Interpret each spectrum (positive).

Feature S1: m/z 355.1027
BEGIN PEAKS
1. 117.0336 [36] = C8H5O+
2. 135.0441 [139] = C8H7O2+
3. 145.0285 [118] = C9H5O2+
4. 163.0391 [999] = C9H7O3+
5. 164.0423 [87]
END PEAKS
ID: Putatively Chlorogenic Acid (C16H18O9, [M+H]+): O=C(C=Cc1ccc(O)c(O)c1)OC1CC(O)(C(=O)O)CC(O)C1O The spectrum does not separate it from Cryptochlorogenic acid (O=C(C=Cc1ccc(O)c(O)c1)OC1C(O)CC(O)(C(=O)O)CC1O). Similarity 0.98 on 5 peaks. Elutes at 124 s.

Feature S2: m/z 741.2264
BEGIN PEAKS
1. 270.9969 [28]
2. 271.0608 [999] = C15H11O5+
3. 272.0648 [145]
4. 383.1010 [24]
5. 433.1099 [85]
6. 579.1691 [199] = C27H31O14+
7. 580.1738 [61]
8. 741.2251 [53] = precursor
END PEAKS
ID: C33H40O19, seen as [M+H]+. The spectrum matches Apigenin 7-rutinoside-4'-glucoside, CC1OC(OCC2OC(Oc3cc(O)c4c(=O)cc(-c5ccc(OC6OC(CO)C(O)C(O)C6O)cc5)oc4c3)C(O)C(O)C2O)C(O)C(O)C1O (MSI level 2). The isomer CC1OC(OC2C(Oc3cc(O)c4c(=O)cc(-c5ccc(O)cc5)oc4c3)OC(COC3OC(CO)C(O)C(O)C3O)C(O)C2O)C(O)C(O)C1O fits about as well. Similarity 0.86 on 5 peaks. Elutes at 67 s.

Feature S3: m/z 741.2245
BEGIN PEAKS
1. 271.0601 [999] = C15H11O5+
2. 272.0637 [179]
3. 273.0667 [25]
4. 433.1136 [109] = C21H21O10+
5. 434.1168 [24]
6. 579.1710 [156] = C27H31O14+
7. 580.1728 [49]
8. 741.2255 [59] = precursor
END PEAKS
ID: The ion is C33H41O19+. Elutes at 133 s.
Chance of each structure: 15% Pelargonidin 3-robinobioside-5-glucoside, CC1OC(OCC2OC(Oc3cc4c(OC5OC(CO)C(O)C(O)C5O)cc(O)cc4[o+]c3-c3ccc(O)cc3)C(O)C(O)C2O)C(O)C(O)C1O as [M]+ | 6% CC1OC(OC2C(Oc3cc(O)c4c(=O)cc(-c5ccc(OC6OC(CO)C(O)C(O)C6O)cc5)oc4c3)OC(CO)C(O)C2O)C(O)C(O)C1O as [M+H]+ | 3% CC1OC(OCC2OC(Oc3cc4c(O)cc(OC5OC(CO)C(O)C(O)C5O)cc4[o+]c3-c3ccc(O)cc3)C(O)C(O)C2O)C(O)C(O)C1O as [M]+ | 76% other

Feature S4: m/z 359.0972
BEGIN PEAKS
1. 117.0346 [29]
2. 123.0444 [36]
3. 135.0446 [145] = C8H7O2+
4. 136.0476 [33]
5. 145.0296 [161]
6. 147.0439 [35]
7. 163.0391 [999] = C9H7O3+
8. 163.0746 [54] = C10H11O2+
9. 164.0419 [98]
10. 165.0540 [28]
11. 211.1083 [41]
END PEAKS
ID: Likely formula C15H18O10 ([M+H]+, ion C15H19O10+). Elutes at 93 s.
Chance of each structure for C15H18O10 [M+H]+: 11% O=C(C=Cc1ccc(O)c(O)c1)OC(C(=O)O)C(O)C(O)C(O)CO (in silico) | 9% O=C(C=Cc1ccc(O)c(O)c1)OC(=O)C(O)C(O)C(O)C(O)CO | 6% O=C(C=Cc1ccc(O)c(O)c1)OCC(O)C(O)C(O)C(O)C(=O)O (in silico) | 3% O=C(C=Cc1ccc(O)c(O)c1)OOCC1OC(O)C(O)C(O)C1O | 71% other

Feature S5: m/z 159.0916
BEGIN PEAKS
1. 89.0389 [75] = C7H5+ (C3H6N2 lost)
2. 90.0495 [33]
3. 103.0519 [38]
4. 105.0370 [32]
5. 105.0697 [77] = C8H9+ (C2H2N2 lost)
6. 115.0539 [503] = C9H7+ (CH4N2 lost)
7. 116.0521 [120]
8. 117.0578 [999] = C8H7N+•
9. 118.0588 [97]
10. 128.0540 [42]
11. 129.0599 [37]
12. 130.0656 [716] = C9H8N+ (CH3N lost)
13. 131.0684 [107]
14. 132.0417 [36]
15. 132.0816 [581] = C9H10N+ (HCN lost)
16. 133.0848 [44]
17. 140.0510 [110]
18. 141.0588 [40]
19. 142.0645 [287] = C10H8N+ (NH3 lost)
20. 143.0675 [109]
21. 157.0753 [60]
22. 159.0917 [146] = precursor
END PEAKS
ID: Likely formula C10H10N2 ([M+H]+, ion C10H11N2+). Elutes at 58 s.
Chance of each structure for C10H10N2 [M+H]+: 39% 1,2,3,4-tetrahydropyrrolo[2,3-b]indole, c1ccc2c3c([nH]c2c1)NCC3 | 10% 3-(aziridin-2-yl)-1H-indole, c1ccc2c(C3CN3)c[nH]c2c1 | 6% 2-(1H-indol-3-yl)ethanimine, N=CCc1c[nH]c2ccccc12 | 45% other

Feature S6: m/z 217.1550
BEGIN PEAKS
1. 71.0858 [64] = C5H11+
2. 84.0451 [999] = C4H6NO+
3. 85.0276 [52] = C4H5O2+
4. 88.1130 [205] = C5H14N+
5. 102.0555 [110] = C4H8NO2+
6. 130.0493 [554] = C5H8NO3+ (C5H13N lost)
7. 144.0799 [285]
8. 171.1486 [96] = C9H19N2O+ (CH2O2 lost)
9. 200.1286 [888] = C10H18NO3+ (NH3 lost)
10. 201.1286 [74]
END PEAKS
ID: Likely formula C10H20N2O3 ([M+H]+, ion C10H21N2O3+). Elutes at 99 s.
Chance of each structure for C10H20N2O3 [M+H]+: 17% 2-amino-5-oxo-5-(pentylamino)pentanoic acid, CCCCCNC(=O)CCC(N)C(=O)O | 8% CC(C)CCNC(=O)CCC(N)C(=O)O (in silico) | 5% 2-amino-5-(2-methylbutylamino)-5-oxopentanoic acid, CCC(C)CNC(=O)CCC(N)C(=O)O (in silico) | 70% other

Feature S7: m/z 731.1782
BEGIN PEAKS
1. 163.0389 [386] = C9H7O3+
2. 164.0434 [53]
3. 185.0231 [52]
4. 197.0431 [23]
5. 199.0612 [80]
6. 215.0530 [91] = C7H12NaO6+
7. 359.0738 [48] = C16H16NaO8+
8. 377.0842 [999] = C16H18NaO9+
9. 378.0885 [214]
10. 379.0914 [26]
11. 429.0654 [27]
END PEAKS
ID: The ion is C32H36NaO18+. Elutes at 61 s.

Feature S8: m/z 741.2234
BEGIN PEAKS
1. 271.0601 [999] = C15H11O5+
2. 272.0634 [168]
3. 433.1135 [109] = C21H21O10+
4. 434.1156 [28]
5. 579.1718 [152] = C27H31O14+
6. 580.1751 [56]
7. 741.2232 [53] = precursor
END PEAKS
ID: The ion is C33H41O19+. Elutes at 101 s.
Chance of each structure: 15% Pelargonidin 3-robinobioside-5-glucoside, CC1OC(OCC2OC(Oc3cc4c(OC5OC(CO)C(O)C(O)C5O)cc(O)cc4[o+]c3-c3ccc(O)cc3)C(O)C(O)C2O)C(O)C(O)C1O as [M]+ | 6% CC1OC(OC2C(Oc3cc(O)c4c(=O)cc(-c5ccc(OC6OC(CO)C(O)C(O)C6O)cc5)oc4c3)OC(CO)C(O)C2O)C(O)C(O)C1O as [M+H]+ | 3% CC1OC(OCC2OC(Oc3cc4c(O)cc(OC5OC(CO)C(O)C(O)C5O)cc4[o+]c3-c3ccc(O)cc3)C(O)C(O)C2O)C(O)C(O)C1O as [M]+ | 76% other

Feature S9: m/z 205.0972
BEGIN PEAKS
1. 91.0548 [52] = C7H7+
2. 115.0546 [174] = C9H7+ (C2H6N2O2 lost)
3. 116.0581 [24]
4. 117.0592 [126]
5. 118.0652 [930] = C8H8N+ (*c1c[nH]c2ccccc12)
6. 119.0685 [60]
7. 130.0651 [176] = C9H8N+ indolylmethyl (quinolinium)
8. 132.0808 [313] = C9H10N+ (*Cc1c[nH]c2ccccc12)
9. 133.0842 [26]
10. 142.0650 [244] = C10H8N+ (CH5NO2 lost)
11. 143.0729 [503] = C10H9N+•
12. 144.0805 [458] = C10H10N+ (CH3NO2 lost)
13. 145.0836 [38]
14. 146.0601 [999] = C9H8NO+ (C2H5NO lost)
15. 147.0634 [83]
16. 155.0602 [46]
17. 159.0919 [160] = C10H11N2+ tryptophan immonium
18. 160.0768 [34]
19. 170.0600 [181] = C11H8NO+ (H2O + NH3 lost)
20. 188.0709 [171] = C11H10NO2+ (NH3 lost)
END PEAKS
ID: Putatively Tryptophan (C11H12N2O2, [M+H]+): c1ccc2c(CC(N)C(=O)O)c[nH]c2c1. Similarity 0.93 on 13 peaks. Elutes at 54 s.

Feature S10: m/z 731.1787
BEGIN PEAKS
1. 163.0389 [174] = C9H7O3+
2. 164.0424 [25]
3. 215.0527 [22]
4. 374.0759 [33]
5. 377.0848 [999] = C16H18NaO9+
6. 378.0877 [181]
7. 379.0905 [28]
8. 585.1146 [21]
END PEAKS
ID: The ion is C32H36NaO18+. Elutes at 124 s.

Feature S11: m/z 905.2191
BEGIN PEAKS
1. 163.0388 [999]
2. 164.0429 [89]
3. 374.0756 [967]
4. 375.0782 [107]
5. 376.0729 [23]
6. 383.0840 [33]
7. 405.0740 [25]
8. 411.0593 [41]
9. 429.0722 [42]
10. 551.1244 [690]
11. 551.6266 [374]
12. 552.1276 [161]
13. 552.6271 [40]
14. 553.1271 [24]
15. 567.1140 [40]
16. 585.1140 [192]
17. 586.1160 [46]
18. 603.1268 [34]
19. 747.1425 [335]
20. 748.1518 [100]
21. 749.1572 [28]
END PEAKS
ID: Unassigned. Elutes at 131 s.

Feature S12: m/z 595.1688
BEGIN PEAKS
1. 121.0244 [27]
2. 271.0079 [31]
3. 271.0605 [999] = C15H11O5+
4. 272.0619 [190]
5. 273.0673 [41]
6. 289.0641 [46]
7. 433.1134 [144] = C21H21O10+
8. 434.1126 [30]
END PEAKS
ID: The ion is C27H31O15+. Class: Flavonoids. Elutes at 110 s.
Chance of each structure for C27H31O15 [M]+: 10% Pelargonidin-3,5-di-beta-D-glucoside, OCC1OC(Oc2cc3c(OC4OC(CO)C(O)C(O)C4O)cc(O)cc3[o+]c2-c2ccc(O)cc2)C(O)C(O)C1O | 90% other

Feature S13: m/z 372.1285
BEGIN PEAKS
1. 117.0325 [44] = C8H5O+
2. 135.0442 [162] = C8H7O2+
3. 136.0472 [20]
4. 143.0014 [21]
5. 145.0282 [114] = C9H5O2+
6. 161.0119 [26]
7. 163.0391 [999] = C9H7O3+
8. 164.0429 [100]
9. 237.0063 [28]
10. 249.0275 [27]
11. 255.0179 [43]
12. 273.0258 [83]
END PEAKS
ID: Likely formula C16H18O9 ([M+NH4]+, ion C16H22NO9+). Class: Cinnamic acids and derivatives. Elutes at 138 s.

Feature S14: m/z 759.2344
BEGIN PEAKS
1. 121.0286 [456] = C7H5O2+
2. 122.0318 [44]
3. 129.0541 [26]
4. 271.0594 [127] = C15H11O5+
5. 272.0639 [29]
6. 289.0706 [999] = C15H13O6+
7. 290.0739 [155]
8. 291.0757 [26]
9. 313.0706 [60] = C17H13O6+
10. 331.0806 [29]
11. 415.1018 [33]
12. 433.1127 [51] = C21H21O10+
END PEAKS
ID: Likely formula C33H42O20 ([M+H]+, ion C33H43O20+). Elutes at 171 s.

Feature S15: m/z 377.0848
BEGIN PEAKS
1. 105.9802 [30]
2. 117.0351 [98]
3. 135.0448 [280] = C8H7O2+
4. 136.0495 [67]
5. 137.0601 [121] = C8H9O2+
6. 143.0015 [48]
7. 145.0266 [142] = C7H6NaO2+
8. 163.0391 [999] = C9H7O3+
9. 164.0422 [267]
10. 165.0460 [30]
11. 177.0336 [85]
12. 179.0199 [46]
13. 185.0183 [82]
14. 189.0021 [40] = C6H5O7+
15. 197.0427 [86] = C7H10NaO5+
16. 215.0540 [99]
17. 216.0922 [41]
18. 237.0108 [39]
19. 240.0888 [33]
20. 253.0395 [35]
21. 255.0157 [119]
22. 267.0408 [53]
23. 271.0454 [60] = C11H11O8+
24. 273.0265 [217]
25. 286.0909 [36]
26. 291.0380 [33]
27. 359.0733 [100] = C16H16NaO8+ (H2O lost)
28. 377.0836 [276] = precursor
END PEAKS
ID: [M+Na]+ of C16H18O9: Chlorogenic Acid, O=C(C=Cc1ccc(O)c(O)c1)OC1CC(O)(C(=O)O)CC(O)C1O, or an isomer much like it. Elutes at 151 s.
Chance of each structure for C16H18O9 [M+Na]+: 40% Chlorogenic Acid, O=C(C=Cc1ccc(O)c(O)c1)OC1CC(O)(C(=O)O)CC(O)C1O | 13% Cryptochlorogenic acid, O=C(C=Cc1ccc(O)c(O)c1)OC1C(O)CC(O)(C(=O)O)CC1O | 5% 1-Caffeoylquinic acid, O=C(C=Cc1ccc(O)c(O)c1)OC1(C(=O)O)CC(O)C(O)C(O)C1 | 42% other

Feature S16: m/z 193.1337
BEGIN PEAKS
1. 77.0394 [43] = C6H5+
2. 95.0501 [108] = C6H7O+ (C5H10N2 lost)
3. 105.0342 [999] = C7H5O+ (C4H12N2 lost)
4. 106.0366 [54]
5. 176.1075 [103] = C11H14NO+ (NH3 lost)
END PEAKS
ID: Likely formula C11H16N2O ([M+H]+, ion C11H17N2O+). Elutes at 52 s.
Chance of each structure for C11H16N2O [M+H]+: 28% Aminobutyl benzamide, NCCCCNC(=O)c1ccccc1 | 72% other

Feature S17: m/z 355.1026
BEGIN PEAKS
1. 117.0339 [38] = C8H5O+
2. 135.0442 [148] = C8H7O2+
3. 145.0286 [122] = C9H5O2+
4. 163.0390 [999] = C9H7O3+
5. 164.0426 [84]
END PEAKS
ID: C16H18O9, seen as [M+H]+. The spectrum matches Chlorogenic Acid, O=C(C=Cc1ccc(O)c(O)c1)OC1CC(O)(C(=O)O)CC(O)C1O (MSI level 2). Could also be Cryptochlorogenic acid (O=C(C=Cc1ccc(O)c(O)c1)OC1C(O)CC(O)(C(=O)O)CC1O). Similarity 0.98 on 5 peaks. Elutes at 52 s.

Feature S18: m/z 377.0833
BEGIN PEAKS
1. 117.0326 [53] = C8H5O+
2. 124.9918 [29]
3. 135.0441 [135] = C8H7O2+
4. 143.0026 [45]
5. 145.0294 [113] = C9H5O2+
6. 161.0093 [40]
7. 163.0010 [41] = C6H4NaO4+
8. 163.0393 [999] = C9H7O3+
9. 164.0423 [148]
10. 165.0470 [51]
11. 170.9960 [27]
12. 179.0302 [52]
13. 185.0160 [70]
14. 197.0427 [60] = C7H10NaO5+
15. 203.0235 [61]
16. 215.0542 [167] = C9H11O6+
17. 218.9995 [35]
18. 231.0220 [42]
19. 237.0054 [76]
20. 249.0292 [48]
21. 255.0208 [83]
22. 267.0425 [35]
23. 273.0272 [211]
24. 274.0313 [47]
25. 323.0394 [33]
26. 351.0412 [27]
27. 359.0739 [86] = C16H16NaO8+ (H2O lost)
28. 377.0840 [728] = precursor
END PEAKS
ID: [M+Na]+ of C16H18O9: Chlorogenic Acid, O=C(C=Cc1ccc(O)c(O)c1)OC1CC(O)(C(=O)O)CC(O)C1O, or an isomer much like it. Elutes at 123 s.
Chance of each structure for C16H18O9 [M+Na]+: 40% Chlorogenic Acid, O=C(C=Cc1ccc(O)c(O)c1)OC1CC(O)(C(=O)O)CC(O)C1O | 13% Cryptochlorogenic acid, O=C(C=Cc1ccc(O)c(O)c1)OC1C(O)CC(O)(C(=O)O)CC1O | 5% 1-Caffeoylquinic acid, O=C(C=Cc1ccc(O)c(O)c1)OC1(C(=O)O)CC(O)C(O)C(O)C1 | 42% other

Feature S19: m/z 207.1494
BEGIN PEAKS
1. 72.0824 [100]
2. 91.0547 [999] = C7H7+
3. 92.0566 [51]
4. 115.0539 [136] = C9H7+ (C3H12N2O lost)
5. 116.0588 [31]
6. 117.0581 [63]
7. 118.0650 [592] = C8H8N+ (C4H11NO lost)
8. 119.0680 [58]
9. 120.0802 [51] = C8H10N+ (C4H9NO lost)
10. 128.0500 [21]
11. 130.0655 [95] = C9H8N+ (C3H11NO lost)
12. 132.0812 [186] = C9H10N+ (C3H9NO lost)
13. 133.0840 [28]
14. 136.0764 [83] = C8H10NO+ (C4H9N lost)
15. 142.0640 [136]
16. 143.0728 [286] = C10H9N+•
17. 144.0802 [176] = C10H10N+ (C2H9NO lost)
18. 145.0833 [35]
19. 146.0599 [439]
20. 147.0627 [90]
21. 159.0919 [97] = C10H11N2+ (C2H8O lost)
22. 170.0614 [83]
23. 171.0685 [26]
24. 188.0715 [41]
25. 189.0734 [21]
26. 190.1221 [398] = C12H16NO+ (NH3 lost)
27. 191.1259 [44]
28. 207.1471 [30] = precursor
END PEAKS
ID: Likely formula C12H18N2O ([M+H]+, ion C12H19N2O+). Elutes at 66 s.
Chance of each structure for C12H18N2O [M+H]+: 21% N-(4-aminobutyl)-2-phenylacetamide, NCCCCNC(=O)Cc1ccccc1 (in silico) | 79% other

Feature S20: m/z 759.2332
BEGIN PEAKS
1. 85.0278 [35]
2. 121.0286 [456] = C7H5O2+
3. 122.0311 [34]
4. 145.0552 [28]
5. 179.0475 [52]
6. 233.0611 [29]
7. 266.1618 [29]
8. 270.0544 [67]
9. 271.0603 [703] = C15H11O5+
10. 272.0630 [116]
11. 289.0706 [999] = C15H13O6+
12. 290.0726 [135]
13. 308.0936 [106]
14. 313.0713 [69] = C17H13O6+
15. 331.0845 [36]
16. 355.0742 [32]
17. 367.0875 [29]
18. 417.1260 [27]
19. 433.1127 [138] = C21H21O10+
20. 434.1169 [32]
21. 579.1689 [132] = C27H31O14+
22. 601.1531 [36]
23. 741.2197 [62]
END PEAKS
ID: Likely formula C33H42O20 ([M+H]+, ion C33H43O20+). Elutes at 111 s.

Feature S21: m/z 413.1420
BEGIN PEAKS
1. 120.0665 [55] = C4H10NO3+ (*NC(C(=O)O)C(C)O)
2. 136.0620 [999] = C5H6N5+ protonated adenine
3. 137.0650 [52]
4. 162.0420 [590] = C6H4N5O+
5. 163.0387 [220] = C9H7O3+
6. 271.0602 [140]
7. 281.0997 [348] = C10H13N6O4+ (*n1cnc2c(NC(=O)NC(C(=O)O)C(C)O)ncnc21)
END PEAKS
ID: [M+H]+, C15H20N6O8, CC(O)C(NC(=O)Nc1ncnc2c1ncn2C1OC(CO)C(O)C1O)C(=O)O, N6-Threonylcarbamoyladenosine [level 2] Isomers are not excluded. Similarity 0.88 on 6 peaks. Elutes at 152 s.

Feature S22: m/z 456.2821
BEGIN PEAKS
1. 70.0668 [110]
2. 86.0966 [56] = C5H12N+
3. 130.0498 [218] = C5H8NO3+
4. 147.0767 [512] = C5H11N2O3+
5. 148.0779 [40]
6. 169.1339 [999] = C9H17N2O+
7. 170.1377 [118]
8. 185.1638 [49]
9. 197.1279 [700] = C10H17N2O2+
10. 198.1292 [85]
11. 213.1636 [23]
12. 243.1347 [74] = C11H19N2O4+
13. 260.1601 [421] = C11H22N3O4+
14. 261.1624 [39]
15. 310.2139 [106]
16. 311.2183 [27]
17. 323.1120 [28]
18. 456.2812 [124] = precursor
END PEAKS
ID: Likely formula C21H37N5O6 ([M+H]+, ion C21H38N5O6+). Elutes at 119 s.
Chance of each structure for C21H37N5O6 [M+H]+: 14% CC(C)CC(NC(=O)C(NC(=O)C1CCCN1)C(C)C)C(=O)NC(CCC(N)=O)C(=O)O (in silico) | 7% CCC(C)C(NC(=O)C(NC(=O)C1CCCN1)C(C)C)C(=O)NC(CCC(N)=O)C(=O)O (in silico) | 79% other

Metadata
Source given for the study: food metagenome
Instrument: maXis
Preparation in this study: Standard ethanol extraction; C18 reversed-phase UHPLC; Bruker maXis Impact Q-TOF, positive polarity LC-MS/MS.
Study design: Global FoodOmics survey of metabolites in many fruits and vegetables, extracted with ethanol. Each run is a different food item, with no experimental treatment groups, plus blanks and a standard mix.
Sample: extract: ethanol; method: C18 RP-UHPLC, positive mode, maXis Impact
Dataset: GFOP - Food - Plate12 fruit vegetable
Keywords: Global FoodOmics, food, fruit, vegetable, GFOP, metabolome
